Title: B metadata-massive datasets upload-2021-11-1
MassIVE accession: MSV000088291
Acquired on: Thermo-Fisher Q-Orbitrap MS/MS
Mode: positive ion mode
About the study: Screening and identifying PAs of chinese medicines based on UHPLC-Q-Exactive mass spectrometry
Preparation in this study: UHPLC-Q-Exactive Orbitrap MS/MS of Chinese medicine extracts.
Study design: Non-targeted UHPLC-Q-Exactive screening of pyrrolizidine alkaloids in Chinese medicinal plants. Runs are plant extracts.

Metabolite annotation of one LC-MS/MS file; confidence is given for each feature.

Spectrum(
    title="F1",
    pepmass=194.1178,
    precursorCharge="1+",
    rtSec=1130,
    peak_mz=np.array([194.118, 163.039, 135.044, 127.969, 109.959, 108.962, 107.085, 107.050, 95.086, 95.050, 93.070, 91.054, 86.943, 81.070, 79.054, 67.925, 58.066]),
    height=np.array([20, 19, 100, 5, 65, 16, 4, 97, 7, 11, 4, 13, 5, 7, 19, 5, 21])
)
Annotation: Ion C11H16NO2+, likely [M+H]+ of C11H15NO2; structure open. Confidence 0.94.
Peaks:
  194.118: precursor
  135.044: C8H7O2+ loss of C3H9N
  107.085: C8H11+ loss of C3H5NO2
  107.050: C7H7O+ loss of C4H9NO
  95.086: C7H11+ loss of C4H5NO2
  95.050: C6H7O+ loss of C5H9NO
  93.070: C7H9+
  91.054: C7H7+
  81.070: C6H9+
  79.054: C6H7+
  58.066: C3H8N+

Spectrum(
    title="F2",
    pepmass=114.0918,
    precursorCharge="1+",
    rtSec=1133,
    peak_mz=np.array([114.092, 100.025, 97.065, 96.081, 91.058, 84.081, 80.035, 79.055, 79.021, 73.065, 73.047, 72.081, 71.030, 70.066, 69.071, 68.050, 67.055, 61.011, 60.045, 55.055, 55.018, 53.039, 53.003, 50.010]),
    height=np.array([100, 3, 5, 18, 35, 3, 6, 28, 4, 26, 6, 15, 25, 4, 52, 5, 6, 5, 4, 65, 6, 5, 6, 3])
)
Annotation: The ion is C6H12NO+. Confidence 0.99.
Peaks:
  114.092: precursor
  97.065: C6H9O+ loss of NH3
  96.081: C6H10N+ loss of H2O
  84.081: C5H10N+ loss of CH2O
  79.055: C6H7+ loss of H2O + NH3
  73.065: C4H9O+ loss of C2H3N
  72.081: C4H10N+ loss of C2H2O
  70.066: C4H8N+ loss of C2H4O
  69.071: C5H9+ loss of CH3NO
  68.050: C4H6N+ loss of C2H6O
  67.055: C5H7+ loss of CH5NO
  60.045: C2H6NO+ loss of C4H6
  55.055: C4H7+ loss of C2H5NO
  55.018: C3H3O+ loss of C3H9N
  53.039: C4H5+ loss of C2H7NO
  53.003: C3HO+ loss of C3H11N

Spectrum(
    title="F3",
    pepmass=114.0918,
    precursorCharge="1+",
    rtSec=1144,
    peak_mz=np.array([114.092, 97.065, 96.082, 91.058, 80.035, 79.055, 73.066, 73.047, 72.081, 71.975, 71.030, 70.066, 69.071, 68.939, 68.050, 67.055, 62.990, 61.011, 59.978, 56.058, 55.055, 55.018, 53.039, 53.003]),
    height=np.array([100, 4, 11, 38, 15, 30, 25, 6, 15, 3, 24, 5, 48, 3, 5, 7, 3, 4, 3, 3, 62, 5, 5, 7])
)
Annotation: The ion is C6H12NO+. Confidence 0.99.
Peaks:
  114.092: precursor
  97.065: C6H9O+ loss of NH3
  96.082: C6H10N+ loss of H2O
  79.055: C6H7+ loss of H2O + NH3
  73.066: C4H9O+ loss of C2H3N
  72.081: C4H10N+ loss of C2H2O
  70.066: C4H8N+ loss of C2H4O
  69.071: C5H9+ loss of CH3NO
  68.050: C4H6N+ loss of C2H6O
  67.055: C5H7+ loss of CH5NO
  55.055: C4H7+ loss of C2H5NO
  55.018: C3H3O+ loss of C3H9N
  53.039: C4H5+ loss of C2H7NO
  53.003: C3HO+ loss of C3H11N

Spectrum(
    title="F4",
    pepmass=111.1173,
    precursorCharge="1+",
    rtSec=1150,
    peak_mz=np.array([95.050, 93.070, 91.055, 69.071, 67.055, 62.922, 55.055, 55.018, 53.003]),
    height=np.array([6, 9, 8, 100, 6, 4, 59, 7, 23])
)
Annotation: The ion is C8H15+. Confidence 0.98.
Peaks:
  69.071: C5H9+ loss of C3H6
  67.055: C5H7+ loss of C3H8
  55.055: C4H7+ loss of C4H8
Possible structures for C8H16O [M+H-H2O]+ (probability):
  Octanal, CCCCCCCC=O: 14%
  2-Octanone, CCCCCCC(C)=O: 5%
  1-Octen-3-ol, C=CC(O)CCCCC: 4%
  none of these: 77%

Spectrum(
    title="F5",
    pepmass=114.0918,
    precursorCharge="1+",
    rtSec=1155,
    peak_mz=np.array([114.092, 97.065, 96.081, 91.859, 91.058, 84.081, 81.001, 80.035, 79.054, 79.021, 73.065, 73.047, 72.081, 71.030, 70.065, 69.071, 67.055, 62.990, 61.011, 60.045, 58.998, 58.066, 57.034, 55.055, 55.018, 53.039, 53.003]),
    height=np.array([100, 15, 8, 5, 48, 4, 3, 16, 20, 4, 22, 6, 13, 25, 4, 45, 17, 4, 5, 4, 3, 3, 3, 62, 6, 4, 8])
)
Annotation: The ion is C6H12NO+. Confidence 0.99.
Peaks:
  114.092: precursor
  97.065: C6H9O+ loss of NH3
  96.081: C6H10N+ loss of H2O
  84.081: C5H10N+ loss of CH2O
  79.054: C6H7+ loss of H2O + NH3
  73.065: C4H9O+ loss of C2H3N
  72.081: C4H10N+ loss of C2H2O
  70.065: C4H8N+ loss of C2H4O
  69.071: C5H9+ loss of CH3NO
  67.055: C5H7+ loss of CH5NO
  60.045: C2H6NO+ loss of C4H6
  58.066: C3H8N+ loss of C3H4O
  57.034: C3H5O+ loss of C3H7N
  55.055: C4H7+ loss of C2H5NO
  55.018: C3H3O+ loss of C3H9N
  53.039: C4H5+ loss of C2H7NO
  53.003: C3HO+ loss of C3H11N

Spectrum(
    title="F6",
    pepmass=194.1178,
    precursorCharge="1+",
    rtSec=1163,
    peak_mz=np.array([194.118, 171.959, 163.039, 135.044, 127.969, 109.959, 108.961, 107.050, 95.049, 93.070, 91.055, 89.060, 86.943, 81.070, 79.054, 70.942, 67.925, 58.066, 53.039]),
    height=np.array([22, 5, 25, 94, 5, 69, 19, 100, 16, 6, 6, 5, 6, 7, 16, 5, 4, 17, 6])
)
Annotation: Ion C11H16NO2+, likely [M+H]+ of C11H15NO2; structure open. Confidence 0.94.
Peaks:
  194.118: precursor
  135.044: C8H7O2+ loss of C3H9N
  107.050: C7H7O+ loss of C4H9NO
  95.049: C6H7O+ loss of C5H9NO
  93.070: C7H9+
  91.055: C7H7+
  81.070: C6H9+
  79.054: C6H7+
  58.066: C3H8N+
  53.039: C4H5+

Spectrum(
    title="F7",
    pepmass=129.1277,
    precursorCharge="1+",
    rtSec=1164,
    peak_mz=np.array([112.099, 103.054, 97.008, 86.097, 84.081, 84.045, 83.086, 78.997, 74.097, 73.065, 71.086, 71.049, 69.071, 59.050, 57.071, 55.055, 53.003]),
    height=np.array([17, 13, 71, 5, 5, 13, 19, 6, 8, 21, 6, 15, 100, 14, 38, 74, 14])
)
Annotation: Ion C8H17O+, likely [M+H]+ of C8H16O; structure open. Class: Organooxygen compounds. Confidence 0.96.
Peaks:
  83.086: C6H11+ loss of C2H6O
  73.065: C4H9O+ loss of C4H8
  71.086: C5H11+ loss of C3H6O
  71.049: C4H7O+ loss of C4H10
  69.071: C5H9+ loss of C3H8O
  59.050: C3H7O+ loss of C5H10
  57.071: C4H9+ loss of C4H8O
  55.055: C4H7+ loss of C4H10O
Possible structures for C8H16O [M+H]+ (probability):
  CC(C)=CCCC(C)O: 15%
  2-Ethylhexanal, CCCCC(C=O)CC: 11%
  1-Octen-3-ol, C=CC(O)CCCCC: 11%
  3,5-dimethylhex-1-en-3-ol, C=CC(C)(O)CC(C)C: 5%
  none of these: 58%

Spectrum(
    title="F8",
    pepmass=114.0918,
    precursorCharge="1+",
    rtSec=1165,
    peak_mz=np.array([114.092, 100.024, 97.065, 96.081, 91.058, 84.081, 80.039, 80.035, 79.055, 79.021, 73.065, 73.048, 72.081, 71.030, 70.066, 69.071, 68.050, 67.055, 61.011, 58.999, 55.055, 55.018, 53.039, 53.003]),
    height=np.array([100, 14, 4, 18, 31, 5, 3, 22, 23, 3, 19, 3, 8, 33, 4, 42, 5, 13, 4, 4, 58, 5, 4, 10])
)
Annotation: The ion is C6H12NO+. Confidence 0.99.
Peaks:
  114.092: precursor
  97.065: C6H9O+ loss of NH3
  96.081: C6H10N+ loss of H2O
  84.081: C5H10N+ loss of CH2O
  79.055: C6H7+ loss of H2O + NH3
  73.065: C4H9O+ loss of C2H3N
  72.081: C4H10N+ loss of C2H2O
  70.066: C4H8N+ loss of C2H4O
  69.071: C5H9+ loss of CH3NO
  68.050: C4H6N+ loss of C2H6O
  67.055: C5H7+ loss of CH5NO
  55.055: C4H7+ loss of C2H5NO
  55.018: C3H3O+ loss of C3H9N
  53.039: C4H5+ loss of C2H7NO
  53.003: C3HO+ loss of C3H11N

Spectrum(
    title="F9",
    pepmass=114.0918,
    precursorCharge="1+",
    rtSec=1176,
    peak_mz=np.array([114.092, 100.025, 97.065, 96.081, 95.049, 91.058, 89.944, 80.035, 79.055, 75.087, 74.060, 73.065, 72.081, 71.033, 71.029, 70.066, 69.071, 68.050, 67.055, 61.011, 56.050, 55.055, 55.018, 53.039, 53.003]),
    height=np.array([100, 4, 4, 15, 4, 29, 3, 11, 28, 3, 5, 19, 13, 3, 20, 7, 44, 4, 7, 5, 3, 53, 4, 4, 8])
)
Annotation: The ion is C6H12NO+. Confidence 0.99.
Peaks:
  114.092: precursor
  97.065: C6H9O+ loss of NH3
  96.081: C6H10N+ loss of H2O
  79.055: C6H7+ loss of H2O + NH3
  74.060: C3H8NO+ loss of C3H4
  73.065: C4H9O+ loss of C2H3N
  72.081: C4H10N+ loss of C2H2O
  70.066: C4H8N+ loss of C2H4O
  69.071: C5H9+ loss of CH3NO
  68.050: C4H6N+ loss of C2H6O
  67.055: C5H7+ loss of CH5NO
  56.050: C3H6N+ loss of C3H6O
  55.055: C4H7+ loss of C2H5NO
  55.018: C3H3O+ loss of C3H9N
  53.039: C4H5+ loss of C2H7NO
  53.003: C3HO+ loss of C3H11N

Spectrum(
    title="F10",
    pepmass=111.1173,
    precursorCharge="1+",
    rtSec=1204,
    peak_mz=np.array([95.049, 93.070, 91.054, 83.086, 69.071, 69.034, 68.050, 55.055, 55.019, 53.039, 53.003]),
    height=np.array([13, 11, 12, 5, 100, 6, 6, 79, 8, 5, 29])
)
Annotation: The ion is C8H15+. Confidence 1.00.
Peaks:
  83.086: C6H11+ loss of C2H4
  69.071: C5H9+ loss of C3H6
  55.055: C4H7+ loss of C4H8
  53.039: C4H5+ loss of C4H10

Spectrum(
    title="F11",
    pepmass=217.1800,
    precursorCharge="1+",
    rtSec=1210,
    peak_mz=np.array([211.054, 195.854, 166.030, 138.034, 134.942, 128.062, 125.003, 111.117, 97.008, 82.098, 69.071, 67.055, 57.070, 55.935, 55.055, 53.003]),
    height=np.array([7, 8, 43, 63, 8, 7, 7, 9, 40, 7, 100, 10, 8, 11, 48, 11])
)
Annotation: Ion C12H25O3+, likely [M+H]+ of C12H24O3; structure open. Confidence 0.94.
Peaks:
  111.117: C8H15+
  69.071: C5H9+
  67.055: C5H7+
  57.070: C4H9+
  55.055: C4H7+
  53.003: C3HO+
Possible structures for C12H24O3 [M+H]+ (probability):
  CC(C)C(=O)OCC(C)(C)C(O)C(C)C: 7%
  (1-hydroxy-2,2,4-trimethylpentan-3-yl) 2-methylpropanoate, CC(C)C(=O)OC(C(C)C)C(C)(C)CO: 4%
  none of these: 89%

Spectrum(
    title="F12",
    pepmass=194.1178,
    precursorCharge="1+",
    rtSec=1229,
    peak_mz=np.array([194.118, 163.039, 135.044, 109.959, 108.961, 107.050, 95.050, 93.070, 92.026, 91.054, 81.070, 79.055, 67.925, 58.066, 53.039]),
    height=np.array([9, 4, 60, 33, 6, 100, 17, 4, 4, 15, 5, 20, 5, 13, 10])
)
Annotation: The ion is C11H16NO2+. Confidence 0.97.
Peaks:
  194.118: precursor
  135.044: C8H7O2+ loss of C3H9N
  107.050: C7H7O+ loss of C4H9NO
  95.050: C6H7O+ loss of C5H9NO
  93.070: C7H9+
  91.054: C7H7+
  81.070: C6H9+
  79.055: C6H7+
  58.066: C3H8N+
  53.039: C4H5+

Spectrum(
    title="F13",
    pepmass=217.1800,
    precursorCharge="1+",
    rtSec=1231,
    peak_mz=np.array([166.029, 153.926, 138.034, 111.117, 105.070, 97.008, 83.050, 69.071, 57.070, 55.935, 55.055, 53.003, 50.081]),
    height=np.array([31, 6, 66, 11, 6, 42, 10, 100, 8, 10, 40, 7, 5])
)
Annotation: Ion C12H25O3+, likely [M+H]+ of C12H24O3; structure open. Confidence 0.95.
Peaks:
  111.117: C8H15+
  105.070: C8H9+
  83.050: C5H7O+
  69.071: C5H9+
  57.070: C4H9+
  55.055: C4H7+
  53.003: C3HO+
Possible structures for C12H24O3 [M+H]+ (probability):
  CC(C)C(=O)OCC(C)(C)C(O)C(C)C: 7%
  (1-hydroxy-2,2,4-trimethylpentan-3-yl) 2-methylpropanoate, CC(C)C(=O)OC(C(C)C)C(C)(C)CO: 4%
  none of these: 89%

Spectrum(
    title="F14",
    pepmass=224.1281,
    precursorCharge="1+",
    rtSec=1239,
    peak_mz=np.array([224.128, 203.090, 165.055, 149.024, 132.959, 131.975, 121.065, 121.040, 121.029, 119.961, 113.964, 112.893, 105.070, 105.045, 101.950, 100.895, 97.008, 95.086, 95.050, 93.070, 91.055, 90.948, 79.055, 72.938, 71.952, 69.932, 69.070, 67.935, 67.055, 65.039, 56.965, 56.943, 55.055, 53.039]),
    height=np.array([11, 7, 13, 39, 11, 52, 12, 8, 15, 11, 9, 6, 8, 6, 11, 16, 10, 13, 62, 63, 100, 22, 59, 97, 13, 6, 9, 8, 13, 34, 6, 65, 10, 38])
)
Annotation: The ion is C12H18NO3+. Confidence 0.97.
Peaks:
  224.128: precursor
  165.055: C9H9O3+ loss of C3H9N
  121.065: C8H9O+
  121.029: C7H5O2+
  105.070: C8H9+
  95.086: C7H11+
  95.050: C6H7O+
  93.070: C7H9+
  91.055: C7H7+
  79.055: C6H7+
  69.070: C5H9+
  67.055: C5H7+
  65.039: C5H5+
  55.055: C4H7+
  53.039: C4H5+

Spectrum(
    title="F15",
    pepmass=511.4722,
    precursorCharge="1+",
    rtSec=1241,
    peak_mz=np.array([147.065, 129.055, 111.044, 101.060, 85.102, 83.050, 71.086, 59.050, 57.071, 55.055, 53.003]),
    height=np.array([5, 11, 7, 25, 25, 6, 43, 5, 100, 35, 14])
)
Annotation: The ion is C32H63O4+. Class: Fatty Acyls. Confidence 0.98.
Peaks:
  147.065: C6H11O4+
  129.055: C6H9O3+
  111.044: C6H7O2+
  101.060: C5H9O2+
  85.102: C6H13+
  83.050: C5H7O+
  71.086: C5H11+
  59.050: C3H7O+
  57.071: C4H9+
  55.055: C4H7+
  53.003: C3HO+

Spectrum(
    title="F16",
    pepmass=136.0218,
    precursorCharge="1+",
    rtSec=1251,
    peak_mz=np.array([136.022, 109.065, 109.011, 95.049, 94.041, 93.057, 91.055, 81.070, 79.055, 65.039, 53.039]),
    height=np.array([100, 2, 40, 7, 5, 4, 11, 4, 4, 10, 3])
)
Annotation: The ion is C7H6NS+. Class: Benzothiazoles. Confidence 1.00.
Peaks:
  136.022: precursor
  109.011: C6H5S+ loss of HCN
  65.039: C5H5+ loss of C2HNS

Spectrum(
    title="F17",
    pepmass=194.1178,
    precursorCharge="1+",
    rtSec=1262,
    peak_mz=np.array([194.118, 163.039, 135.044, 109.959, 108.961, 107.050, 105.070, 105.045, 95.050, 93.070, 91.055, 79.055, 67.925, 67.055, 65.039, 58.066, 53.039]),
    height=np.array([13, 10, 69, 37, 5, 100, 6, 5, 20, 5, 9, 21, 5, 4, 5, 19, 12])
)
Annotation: The ion is C11H16NO2+. Confidence 0.96.
Peaks:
  194.118: precursor
  135.044: C8H7O2+ loss of C3H9N
  107.050: C7H7O+ loss of C4H9NO
  105.070: C8H9+ loss of C3H7NO2
  95.050: C6H7O+ loss of C5H9NO
  93.070: C7H9+
  91.055: C7H7+
  79.055: C6H7+
  67.055: C5H7+
  65.039: C5H5+
  58.066: C3H8N+
  53.039: C4H5+

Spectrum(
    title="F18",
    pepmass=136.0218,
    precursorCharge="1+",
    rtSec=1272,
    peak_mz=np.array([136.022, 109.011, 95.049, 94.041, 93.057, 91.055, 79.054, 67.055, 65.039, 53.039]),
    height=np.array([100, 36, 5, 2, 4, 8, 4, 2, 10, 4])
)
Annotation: The ion is C7H6NS+. Confidence 1.00.
Peaks:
  136.022: precursor
  109.011: C6H5S+ loss of HCN
  65.039: C5H5+ loss of C2HNS
